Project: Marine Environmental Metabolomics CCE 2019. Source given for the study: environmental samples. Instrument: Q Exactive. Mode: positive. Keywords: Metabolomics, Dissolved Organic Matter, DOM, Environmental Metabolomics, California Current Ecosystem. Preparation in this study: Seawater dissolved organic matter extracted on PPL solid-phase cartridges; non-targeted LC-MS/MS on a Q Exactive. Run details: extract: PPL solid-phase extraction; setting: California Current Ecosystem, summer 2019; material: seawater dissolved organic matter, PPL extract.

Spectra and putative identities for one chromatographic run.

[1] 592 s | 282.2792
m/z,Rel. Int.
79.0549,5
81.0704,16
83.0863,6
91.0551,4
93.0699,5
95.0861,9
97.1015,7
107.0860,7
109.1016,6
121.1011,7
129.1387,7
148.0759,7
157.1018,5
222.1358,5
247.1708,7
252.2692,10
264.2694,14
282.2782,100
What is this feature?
Not annotated.

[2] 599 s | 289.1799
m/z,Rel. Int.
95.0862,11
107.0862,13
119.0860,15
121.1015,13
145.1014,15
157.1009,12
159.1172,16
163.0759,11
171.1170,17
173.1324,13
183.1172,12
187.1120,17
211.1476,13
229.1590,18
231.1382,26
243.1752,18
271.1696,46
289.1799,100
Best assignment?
Ion formula C18H25O3+; adduct and structure open. (p = 1.00).
Peaks: 289.1799 C18H25O3+ precursor | 271.1696 C18H23O2+ (H2O lost) | 243.1752 C17H23O+ (CH2O2 lost) | 231.1382 C15H19O2+ (C3H6O lost) | 229.1590 C16H21O+ (C2H4O2 lost) | 187.1120 C13H15O+ (C5H10O2 lost) | 183.1172 C14H15+ (C4H10O3 lost) | 173.1324 C13H17+ (C5H8O3 lost) | 171.1170 C13H15+ (C5H10O3 lost) | 163.0759 C10H11O2+ (C8H14O lost) | 159.1172 C12H15+ (C6H10O3 lost) | 121.1015 C9H13+ (C9H12O3 lost) | 119.0860 C9H11+ (C9H14O3 lost) | 107.0862 C8H11+ (C10H14O3 lost) | 95.0862 C7H11+ (C11H14O3 lost)

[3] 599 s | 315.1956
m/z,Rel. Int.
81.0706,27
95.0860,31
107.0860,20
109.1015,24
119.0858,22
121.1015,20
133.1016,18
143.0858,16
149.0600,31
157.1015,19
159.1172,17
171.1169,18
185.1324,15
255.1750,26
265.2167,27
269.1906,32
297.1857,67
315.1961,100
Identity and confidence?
Ion formula C20H27O3+; adduct and structure open. (p = 1.00).
Peaks: 315.1961 C20H27O3+ precursor | 297.1857 C20H25O2+ (H2O lost) | 269.1906 C19H25O+ (CH2O2 lost) | 255.1750 C18H23O+ (C2H4O2 lost) | 185.1324 C14H17+ (C6H10O3 lost) | 171.1169 C13H15+ (C7H12O3 lost) | 159.1172 C12H15+ (C8H12O3 lost) | 149.0600 C9H9O2+ (C11H18O lost) | 143.0858 C11H11+ (C9H16O3 lost) | 133.1016 C10H13+ (C10H14O3 lost) | 121.1015 C9H13+ (C11H14O3 lost) | 119.0858 C9H11+ (C11H16O3 lost) | 109.1015 C8H13+ | 107.0860 C8H11+ | 95.0860 C7H11+ | 81.0706 C6H9+

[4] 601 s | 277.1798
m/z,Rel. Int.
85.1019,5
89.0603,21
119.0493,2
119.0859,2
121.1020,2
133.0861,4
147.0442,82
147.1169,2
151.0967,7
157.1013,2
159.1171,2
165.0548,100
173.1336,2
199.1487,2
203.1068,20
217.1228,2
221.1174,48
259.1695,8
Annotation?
Ion formula C17H25O3+; adduct and structure open. (p = 1.00).
Peaks: 259.1695 C17H23O2+ (H2O lost) | 221.1174 C13H17O3+ (C4H8 lost) | 203.1068 C13H15O2+ (C4H10O lost) | 165.0548 C9H9O3+ (C8H16 lost) | 147.0442 C9H7O2+ (C8H18O lost) | 85.1019 C6H13+ (C11H12O3 lost)

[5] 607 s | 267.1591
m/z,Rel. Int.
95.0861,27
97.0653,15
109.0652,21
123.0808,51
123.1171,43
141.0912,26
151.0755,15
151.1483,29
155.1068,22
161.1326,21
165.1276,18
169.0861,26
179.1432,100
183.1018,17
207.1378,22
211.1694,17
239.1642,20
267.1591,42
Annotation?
Ion formula C15H23O4+; adduct and structure open. (p = 1.00).
Peaks: 267.1591 C15H23O4+ precursor | 239.1642 C14H23O3+ (CO lost) | 211.1694 C13H23O2+ (C2O2 lost) | 207.1378 C13H19O2+ (C2H4O2 lost) | 183.1018 C10H15O3+ (C5H8O lost) | 179.1432 C12H19O+ (C3H4O3 lost) | 169.0861 C9H13O3+ (C6H10O lost) | 165.1276 C11H17O+ (C4H6O3 lost) | 161.1326 C12H17+ (C3H6O4 lost) | 155.1068 C9H15O2+ (C6H8O2 lost) | 151.1483 C11H19+ (C4H4O4 lost) | 151.0755 C9H11O2+ (C6H12O2 lost) | 141.0912 C8H13O2+ (C7H10O2 lost) | 123.1171 C9H15+ (C6H8O4 lost) | 123.0808 C8H11O+ (C7H12O3 lost) | 109.0652 C7H9O+ (C8H14O3 lost) | 97.0653 C6H9O+ (C9H14O3 lost) | 95.0861 C7H11+ (C8H12O4 lost)

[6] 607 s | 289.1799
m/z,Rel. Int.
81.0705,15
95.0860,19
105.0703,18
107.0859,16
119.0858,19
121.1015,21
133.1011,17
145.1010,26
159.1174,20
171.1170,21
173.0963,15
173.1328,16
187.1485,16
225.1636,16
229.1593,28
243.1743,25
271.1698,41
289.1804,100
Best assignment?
Ion formula C18H25O3+; adduct and structure open. (p = 1.00).
Peaks: 289.1804 C18H25O3+ precursor | 271.1698 C18H23O2+ (H2O lost) | 243.1743 C17H23O+ (CH2O2 lost) | 229.1593 C16H21O+ (C2H4O2 lost) | 225.1636 C17H21+ (CH2O2 + H2O lost) | 187.1485 C14H19+ (C4H6O3 lost) | 173.1328 C13H17+ (C5H8O3 lost) | 171.1170 C13H15+ (C5H10O3 lost) | 159.1174 C12H15+ (C6H10O3 lost) | 133.1011 C10H13+ (C8H12O3 lost) | 121.1015 C9H13+ (C9H12O3 lost) | 119.0858 C9H11+ (C9H14O3 lost) | 107.0859 C8H11+ (C10H14O3 lost) | 105.0703 C8H9+ (C10H16O3 lost) | 95.0860 C7H11+ (C11H14O3 lost) | 81.0705 C6H9+

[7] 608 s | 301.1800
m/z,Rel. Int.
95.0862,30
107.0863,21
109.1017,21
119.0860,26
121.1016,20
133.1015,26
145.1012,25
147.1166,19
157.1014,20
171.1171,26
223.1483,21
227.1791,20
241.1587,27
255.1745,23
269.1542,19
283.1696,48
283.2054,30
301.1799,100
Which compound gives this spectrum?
Ion formula C19H25O3+; adduct and structure open. (p = 1.00).
Peaks: 301.1799 C19H25O3+ precursor | 283.1696 C19H23O2+ (H2O lost) | 269.1542 C18H21O2+ (CH4O lost) | 255.1745 C18H23O+ (CH2O2 lost) | 241.1587 C17H21O+ (C2H4O2 lost) | 223.1483 C17H19+ (C2H6O3 lost) | 171.1171 C13H15+ (C6H10O3 lost) | 147.1166 C11H15+ (C8H10O3 lost) | 133.1015 C10H13+ (C9H12O3 lost) | 121.1016 C9H13+ (C10H12O3 lost) | 119.0860 C9H11+ (C10H14O3 lost) | 109.1017 C8H13+ (C11H12O3 lost) | 107.0863 C8H11+ (C11H14O3 lost) | 95.0862 C7H11+

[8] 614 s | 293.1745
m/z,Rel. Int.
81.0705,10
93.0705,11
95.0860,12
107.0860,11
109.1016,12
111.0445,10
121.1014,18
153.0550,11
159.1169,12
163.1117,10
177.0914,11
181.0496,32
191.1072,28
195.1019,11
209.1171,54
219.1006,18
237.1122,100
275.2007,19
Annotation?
Ion formula C17H25O4+; adduct and structure open. (p = 1.00).
Peaks: 237.1122 C13H17O4+ (C4H8 lost) | 209.1171 C12H17O3+ (C5H8O lost) | 195.1019 C11H15O3+ (C6H10O lost) | 191.1072 C12H15O2+ (C5H10O2 lost) | 181.0496 C9H9O4+ (C8H16 lost) | 177.0914 C11H13O2+ (C6H12O2 lost) | 163.1117 C11H15O+ (C6H10O3 lost) | 159.1169 C12H15+ (C5H10O4 lost) | 153.0550 C8H9O3+ (C9H16O lost) | 121.1014 C9H13+ (C8H12O4 lost) | 111.0445 C6H7O2+ (C11H18O2 lost) | 109.1016 C8H13+ (C9H12O4 lost) | 107.0860 C8H11+ (C9H14O4 lost) | 95.0860 C7H11+ (C10H14O4 lost) | 93.0705 C7H9+ | 81.0705 C6H9+

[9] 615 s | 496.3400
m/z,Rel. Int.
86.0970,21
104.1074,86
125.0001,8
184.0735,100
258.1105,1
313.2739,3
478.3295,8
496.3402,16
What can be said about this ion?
[M+H]+ of LPC 16:0, C24H50NO7P (rule-based lipid annotation).
Peaks: 496.3402 C24H51NO7P+ precursor | 478.3295 C24H49NO6P+ (H2O lost) | 184.0735 C5H15NO4P+ | 125.0001 C2H6O4P+ | 104.1074 C5H14NO+ | 86.0970 C5H12N+

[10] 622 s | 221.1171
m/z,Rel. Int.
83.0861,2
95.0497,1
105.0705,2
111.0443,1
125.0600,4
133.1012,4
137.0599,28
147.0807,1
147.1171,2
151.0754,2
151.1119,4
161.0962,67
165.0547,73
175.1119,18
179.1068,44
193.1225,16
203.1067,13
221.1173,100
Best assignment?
Ion formula C13H17O3+; adduct and structure open. (p = 1.00).
Peaks: 221.1173 C13H17O3+ precursor | 203.1067 C13H15O2+ (H2O lost) | 193.1225 C12H17O2+ (CO lost) | 179.1068 C11H15O2+ (C2H2O lost) | 175.1119 C12H15O+ (CH2O2 lost) | 165.0547 C9H9O3+ (C4H8 lost) | 161.0962 C11H13O+ (C2H4O2 lost) | 151.1119 C10H15O+ (C3H2O2 lost) | 137.0599 C8H9O2+ (C5H8O lost) | 133.1012 C10H13+ (C3H4O3 lost) | 125.0600 C7H9O2+ (C6H8O lost)

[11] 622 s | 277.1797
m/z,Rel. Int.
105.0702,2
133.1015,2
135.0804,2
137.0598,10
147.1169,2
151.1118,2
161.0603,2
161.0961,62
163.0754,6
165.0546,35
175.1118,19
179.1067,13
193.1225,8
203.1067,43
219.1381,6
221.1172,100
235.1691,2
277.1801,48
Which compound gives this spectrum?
Ion formula C17H25O3+; adduct and structure open. (p = 1.00).
Peaks: 277.1801 C17H25O3+ precursor | 221.1172 C13H17O3+ (C4H8 lost) | 219.1381 C14H19O2+ (C3H6O lost) | 203.1067 C13H15O2+ (C4H10O lost) | 193.1225 C12H17O2+ (C5H8O lost) | 179.1067 C11H15O2+ (C6H10O lost) | 175.1118 C12H15O+ (C5H10O2 lost) | 165.0546 C9H9O3+ (C8H16 lost) | 163.0754 C10H11O2+ (C7H14O lost) | 161.0961 C11H13O+ (C6H12O2 lost) | 137.0598 C8H9O2+ (C9H16O lost)
Chance of each structure for C17H24O3 [M+H]+: 10% CC(C)(C)C1=CC(=CC(=O)CO)C=C(C(C)(C)C)C1=O | 90% something else

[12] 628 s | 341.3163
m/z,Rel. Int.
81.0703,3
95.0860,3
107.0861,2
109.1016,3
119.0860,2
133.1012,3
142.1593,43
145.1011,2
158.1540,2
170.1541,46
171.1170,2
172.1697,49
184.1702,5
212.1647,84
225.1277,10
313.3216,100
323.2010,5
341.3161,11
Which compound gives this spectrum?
Likely formula C20H40N2O2 ([M+H]+, ion C20H41N2O2+). (p = 0.93).
Peaks: 341.3161 C20H41N2O2+ precursor | 313.3216 C19H41N2O+ (CO lost) | 212.1647 C12H22NO2+ (C8H19N lost) | 184.1702 C11H22NO+ (C9H19NO lost) | 172.1697 C10H22NO+ (C10H19NO lost) | 170.1541 C10H20NO+ (C10H21NO lost) | 142.1593 C9H20N+ (C11H21NO2 lost)

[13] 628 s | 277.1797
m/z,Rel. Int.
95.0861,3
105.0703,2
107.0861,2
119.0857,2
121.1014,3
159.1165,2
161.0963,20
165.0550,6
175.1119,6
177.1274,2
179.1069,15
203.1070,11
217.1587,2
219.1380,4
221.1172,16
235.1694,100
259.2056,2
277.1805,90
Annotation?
Ion formula C17H25O3+; adduct and structure open. (p = 1.00).
Peaks: 277.1805 C17H25O3+ precursor | 235.1694 C15H23O2+ (C2H2O lost) | 221.1172 C13H17O3+ (C4H8 lost) | 219.1380 C14H19O2+ (C3H6O lost) | 203.1070 C13H15O2+ (C4H10O lost) | 179.1069 C11H15O2+ (C6H10O lost) | 175.1119 C12H15O+ (C5H10O2 lost) | 165.0550 C9H9O3+ (C8H16 lost) | 161.0963 C11H13O+ (C6H12O2 lost)

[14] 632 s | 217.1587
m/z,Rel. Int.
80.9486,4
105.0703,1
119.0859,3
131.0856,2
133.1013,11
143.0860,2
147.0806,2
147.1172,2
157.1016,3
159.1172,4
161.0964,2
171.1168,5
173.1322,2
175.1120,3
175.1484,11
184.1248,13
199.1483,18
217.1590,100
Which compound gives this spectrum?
Ion formula C15H21O+; adduct and structure open. (p = 1.00).
Peaks: 217.1590 C15H21O+ precursor | 199.1483 C15H19+ (H2O lost) | 184.1248 C14H16+• | 175.1484 C13H19+ (C2H2O lost) | 175.1120 C12H15O+ (C3H6 lost) | 173.1322 C13H17+ (C2H4O lost) | 171.1168 C13H15+ (C2H6O lost) | 161.0964 C11H13O+ (C4H8 lost) | 159.1172 C12H15+ (C3H6O lost) | 147.1172 C11H15+ (C4H6O lost) | 147.0806 C10H11O+ (C5H10 lost) | 143.0860 C11H11+ (C4H10O lost) | 133.1013 C10H13+ (C5H8O lost) | 131.0856 C10H11+ (C5H10O lost) | 119.0859 C9H11+ (C6H10O lost) | 105.0703 C8H9+ (C7H12O lost)

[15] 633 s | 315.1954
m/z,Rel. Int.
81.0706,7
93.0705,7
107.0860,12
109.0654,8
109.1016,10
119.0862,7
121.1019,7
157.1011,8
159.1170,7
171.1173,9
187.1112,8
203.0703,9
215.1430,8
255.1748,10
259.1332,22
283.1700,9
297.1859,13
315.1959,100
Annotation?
Ion formula C20H27O3+; adduct and structure open. (p = 1.00).
Peaks: 315.1959 C20H27O3+ precursor | 297.1859 C20H25O2+ (H2O lost) | 283.1700 C19H23O2+ (CH4O lost) | 259.1332 C16H19O3+ (C4H8 lost) | 255.1748 C18H23O+ (C2H4O2 lost) | 215.1430 C15H19O+ (C5H8O2 lost) | 203.0703 C12H11O3+ (C8H16 lost) | 171.1173 C13H15+ (C7H12O3 lost) | 159.1170 C12H15+ (C8H12O3 lost) | 121.1019 C9H13+ (C11H14O3 lost) | 119.0862 C9H11+ (C11H16O3 lost) | 109.1016 C8H13+ | 109.0654 C7H9O+ | 107.0860 C8H11+ | 93.0705 C7H9+ | 81.0706 C6H9+

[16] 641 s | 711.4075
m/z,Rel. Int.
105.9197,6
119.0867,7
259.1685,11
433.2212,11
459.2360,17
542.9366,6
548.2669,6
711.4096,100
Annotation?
Unknown.

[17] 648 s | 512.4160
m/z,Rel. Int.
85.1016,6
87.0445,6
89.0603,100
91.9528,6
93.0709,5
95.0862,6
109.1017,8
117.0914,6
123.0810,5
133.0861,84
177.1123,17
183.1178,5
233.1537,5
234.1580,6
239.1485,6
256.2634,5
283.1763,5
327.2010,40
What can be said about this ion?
Likely formula C26H54O8 ([M+NH4]+, ion C26H58NO8+). (p = 0.93).
Peaks: 283.1763 C12H27O7+ | 256.2634 C16H34NO+ | 233.1537 C15H21O2+ | 183.1178 C14H15+ | 177.1123 C8H17O4+ | 133.0861 C6H13O3+ | 123.0810 C8H11O+ | 117.0914 C6H13O2+ | 109.1017 C8H13+ | 95.0862 C7H11+ | 93.0709 C7H9+ | 89.0603 C4H9O2+ | 87.0445 C4H7O2+ | 85.1016 C6H13+
Chance of each structure for C26H54O8 [M+NH4]+: 30% Dodecylheptaglycol, CCCCCCCCCCCCOCCOCCOCCOCCOCCOCCOCCO | 5% CCCCCCCCCCC(C)OCCOCCOCCOCCOCCOCCOCCO (in silico) | 65% something else

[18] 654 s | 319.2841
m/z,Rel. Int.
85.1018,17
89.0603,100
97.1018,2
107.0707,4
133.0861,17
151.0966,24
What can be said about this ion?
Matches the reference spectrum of Triethylene Glycol Monododecyl Ether. Formula C18H38O4, ion [M+H]+, structure CCCCCCCCCCCCOCCOCCOCCO. The spectrum does not place double bonds or branches.
Peaks: 151.0966 C6H15O4+ (C12H24 lost) | 107.0707 C4H11O3+ | 97.1018 C7H13+ | 85.1018 C6H13+

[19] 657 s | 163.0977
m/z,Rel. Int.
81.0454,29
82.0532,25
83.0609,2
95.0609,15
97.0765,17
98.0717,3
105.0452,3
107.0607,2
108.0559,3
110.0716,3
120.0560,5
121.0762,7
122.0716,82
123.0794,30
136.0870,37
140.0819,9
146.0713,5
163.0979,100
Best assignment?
Ion formula C8H11N4+; adduct and structure open. (p = 1.00).
Peaks: 163.0979 C8H11N4+ precursor | 146.0713 C8H8N3+ (NH3 lost) | 136.0870 C7H10N3+ (HCN lost) | 123.0794 C6H9N3+• | 122.0716 C6H8N3+ (C2H3N lost) | 121.0762 C7H9N2+ (CH2N2 lost) | 120.0560 C6H6N3+ (C2H5N lost) | 97.0765 C5H9N2+ (C3H2N2 lost) | 95.0609 C5H7N2+ (C3H4N2 lost) | 81.0454 C4H5N2+ (C4H6N2 lost)

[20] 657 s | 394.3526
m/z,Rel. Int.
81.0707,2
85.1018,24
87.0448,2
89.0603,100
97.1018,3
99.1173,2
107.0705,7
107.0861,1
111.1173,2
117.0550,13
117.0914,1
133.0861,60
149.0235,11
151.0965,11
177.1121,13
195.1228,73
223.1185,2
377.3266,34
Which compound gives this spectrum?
Likely formula C21H44O5 ([M+NH4]+, ion C21H48NO5+). Class: Organooxygen compounds. (p = 0.94).
Peaks: 377.3266 C21H45O5+ (NH3 lost) | 195.1228 C8H19O5+ (C13H29N lost) | 151.0965 C6H15O4+ | 117.0550 C5H9O3+ | 107.0705 C4H11O3+ | 85.1018 C6H13+
Chance of each structure for C21H44O5 [M+NH4]+: 13% 2-[2-[2-(2-tridecoxyethoxy)ethoxy]ethoxy]ethanol, CCCCCCCCCCCCCOCCOCCOCCOCCO | 6% 2-[2-[2-(2-tridecan-7-yloxyethoxy)ethoxy]ethoxy]ethanol, CCCCCCC(CCCCCC)OCCOCCOCCOCCO | 4% CCCCCCCCCCCC(C)OCCOCCOCCOCCO (in silico) | 77% something else

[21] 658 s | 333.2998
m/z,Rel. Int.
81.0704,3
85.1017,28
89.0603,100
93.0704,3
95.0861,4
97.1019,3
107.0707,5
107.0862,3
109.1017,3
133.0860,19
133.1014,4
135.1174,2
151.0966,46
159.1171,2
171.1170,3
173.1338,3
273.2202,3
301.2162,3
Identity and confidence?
Likely formula C19H40O4 ([M+H]+, ion C19H41O4+). Class: Organooxygen compounds. (p = 0.98).
Peaks: 151.0966 C6H15O4+ (C13H26 lost) | 107.0707 C4H11O3+ | 95.0861 C7H11+ | 85.1017 C6H13+
Chance of each structure for C19H40O4 [M+H]+: 51% 2-[2-(2-tridecoxyethoxy)ethoxy]ethanol, CCCCCCCCCCCCCOCCOCCOCCO | 49% something else

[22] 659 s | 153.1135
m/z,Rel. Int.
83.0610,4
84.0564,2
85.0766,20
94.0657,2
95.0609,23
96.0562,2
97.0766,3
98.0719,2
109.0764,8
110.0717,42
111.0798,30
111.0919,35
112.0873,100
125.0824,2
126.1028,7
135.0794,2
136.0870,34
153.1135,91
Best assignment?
Ion formula C7H13N4+; adduct and structure open. (p = 1.00).
Peaks: 153.1135 C7H13N4+ precursor | 136.0870 C7H10N3+ (NH3 lost) | 126.1028 C6H12N3+ (HCN lost) | 112.0873 C5H10N3+ (C2H3N lost) | 111.0919 C6H11N2+ (CH2N2 lost) | 110.0717 C5H8N3+ (C2H5N lost) | 109.0764 C6H9N2+ (CH4N2 lost) | 95.0609 C5H7N2+ (C2H6N2 lost) | 85.0766 C4H9N2+ (C3H4N2 lost)

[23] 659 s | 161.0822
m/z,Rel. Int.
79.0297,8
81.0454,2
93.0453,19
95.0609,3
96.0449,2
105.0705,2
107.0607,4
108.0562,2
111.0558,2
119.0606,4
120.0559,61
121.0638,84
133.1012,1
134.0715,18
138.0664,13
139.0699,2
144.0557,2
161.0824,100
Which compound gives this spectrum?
Ion formula C8H9N4+; adduct and structure open. (p = 1.00).
Peaks: 161.0824 C8H9N4+ precursor | 134.0715 C7H8N3+ (HCN lost) | 121.0638 C6H7N3+• | 120.0559 C6H6N3+ (C2H3N lost) | 119.0606 C7H7N2+ (CH2N2 lost) | 107.0607 C6H7N2+ (C2H2N2 lost) | 93.0453 C5H5N2+ (C3H4N2 lost) | 79.0297 C4H3N2+ (C4H6N2 lost)

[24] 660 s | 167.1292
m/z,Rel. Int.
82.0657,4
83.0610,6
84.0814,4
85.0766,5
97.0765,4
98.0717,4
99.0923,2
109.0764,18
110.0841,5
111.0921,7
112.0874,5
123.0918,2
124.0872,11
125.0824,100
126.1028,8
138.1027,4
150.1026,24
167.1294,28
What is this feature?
Likely formula C8H14N4 ([M+H]+, ion C8H15N4+). (p = 0.89).
Peaks: 167.1294 C8H15N4+ precursor | 150.1026 C8H12N3+ (NH3 lost) | 126.1028 C6H12N3+ (C2H3N lost) | 125.0824 C5H9N4+ (C3H6 lost) | 124.0872 C6H10N3+ (C2H5N lost) | 112.0874 C5H10N3+ (C3H5N lost) | 111.0921 C6H11N2+ (C2H4N2 lost) | 109.0764 C6H9N2+ (C2H6N2 lost) | 98.0717 C4H8N3+ (C4H7N lost) | 85.0766 C4H9N2+ (C4H6N2 lost) | 83.0610 C4H7N2+ (C4H8N2 lost) | 82.0657 C5H8N+ (C3H7N3 lost)

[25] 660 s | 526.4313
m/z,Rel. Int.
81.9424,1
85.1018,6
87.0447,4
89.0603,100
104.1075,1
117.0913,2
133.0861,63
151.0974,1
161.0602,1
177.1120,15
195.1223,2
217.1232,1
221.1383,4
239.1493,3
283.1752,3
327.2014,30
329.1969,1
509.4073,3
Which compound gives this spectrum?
Likely formula C27H56O8 ([M+NH4]+, ion C27H60NO8+). Class: Organooxygen compounds. (p = 0.99).
Peaks: 327.2014 C14H31O8+ (C13H29N lost) | 85.1018 C6H13+
Chance of each structure for C27H56O8 [M+NH4]+: 19% CCCCCCCCCCCCCOCCOCCOCCOCCOCCOCCOCCO | 10% CCCCCCCCCCCC(C)OCCOCCOCCOCCOCCOCCOCCO (in silico) | 71% something else

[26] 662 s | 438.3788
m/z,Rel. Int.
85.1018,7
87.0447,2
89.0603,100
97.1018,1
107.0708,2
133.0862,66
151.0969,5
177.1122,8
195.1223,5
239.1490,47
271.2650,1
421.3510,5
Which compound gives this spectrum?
Likely formula C23H48O6 ([M+NH4]+, ion C23H52NO6+). (p = 0.94).
Peaks: 239.1490 C10H23O6+ (C13H29N lost) | 151.0969 C6H15O4+ | 85.1018 C6H13+
Chance of each structure for C23H48O6 [M+NH4]+: 22% 2-[2-[2-[2-(2-tridecoxyethoxy)ethoxy]ethoxy]ethoxy]ethanol, CCCCCCCCCCCCCOCCOCCOCCOCCOCCO | 5% CCCCCCCCCCCC(C)OCCOCCOCCOCCOCCO (in silico) | 73% something else

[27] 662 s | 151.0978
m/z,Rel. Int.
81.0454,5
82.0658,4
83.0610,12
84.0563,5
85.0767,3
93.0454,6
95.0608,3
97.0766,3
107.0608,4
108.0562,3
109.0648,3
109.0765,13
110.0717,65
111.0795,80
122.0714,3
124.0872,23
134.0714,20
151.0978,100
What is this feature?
Ion formula C7H11N4+; adduct and structure open. (p = 0.99).
Peaks: 151.0978 C7H11N4+ precursor | 134.0714 C7H8N3+ (NH3 lost) | 124.0872 C6H10N3+ (HCN lost) | 110.0717 C5H8N3+ (C2H3N lost) | 109.0765 C6H9N2+ (CH2N2 lost) | 107.0608 C6H7N2+ (CH4N2 lost) | 93.0454 C5H5N2+ (C2H6N2 lost) | 84.0563 C3H6N3+ (C4H5N lost) | 83.0610 C4H7N2+ (C3H4N2 lost) | 82.0658 C5H8N+ (C2H3N3 lost) | 81.0454 C4H5N2+ (C3H6N2 lost)

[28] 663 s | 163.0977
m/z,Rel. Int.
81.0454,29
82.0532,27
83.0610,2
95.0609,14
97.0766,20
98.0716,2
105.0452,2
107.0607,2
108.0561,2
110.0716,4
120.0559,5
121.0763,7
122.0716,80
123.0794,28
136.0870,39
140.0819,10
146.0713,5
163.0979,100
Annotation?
Ion formula C8H11N4+; adduct and structure open. (p = 1.00).
Peaks: 163.0979 C8H11N4+ precursor | 146.0713 C8H8N3+ (NH3 lost) | 136.0870 C7H10N3+ (HCN lost) | 123.0794 C6H9N3+• | 122.0716 C6H8N3+ (C2H3N lost) | 121.0763 C7H9N2+ (CH2N2 lost) | 120.0559 C6H6N3+ (C2H5N lost) | 110.0716 C5H8N3+ (C3H3N lost) | 97.0766 C5H9N2+ (C3H2N2 lost) | 95.0609 C5H7N2+ (C3H4N2 lost) | 81.0454 C4H5N2+ (C4H6N2 lost)

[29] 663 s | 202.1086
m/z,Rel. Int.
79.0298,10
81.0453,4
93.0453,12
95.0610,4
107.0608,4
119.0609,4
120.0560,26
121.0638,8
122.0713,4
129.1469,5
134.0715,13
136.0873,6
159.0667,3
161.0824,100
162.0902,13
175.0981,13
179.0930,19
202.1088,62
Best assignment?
Ion formula C10H12N5+; adduct and structure open. (p = 0.99).
Peaks: 202.1088 C10H12N5+ precursor | 175.0981 C9H11N4+ (HCN lost) | 162.0902 C8H10N4+• | 161.0824 C8H9N4+ (C2H3N lost) | 136.0873 C7H10N3+ (C3H2N2 lost) | 134.0715 C7H8N3+ (C3H4N2 lost) | 122.0713 C6H8N3+ (C4H4N2 lost) | 120.0560 C6H6N3+ (C4H6N2 lost) | 107.0608 C6H7N2+ (C4H5N3 lost) | 95.0610 C5H7N2+ (C5H5N3 lost) | 93.0453 C5H5N2+ (C5H7N3 lost) | 79.0298 C4H3N2+ (C6H9N3 lost)
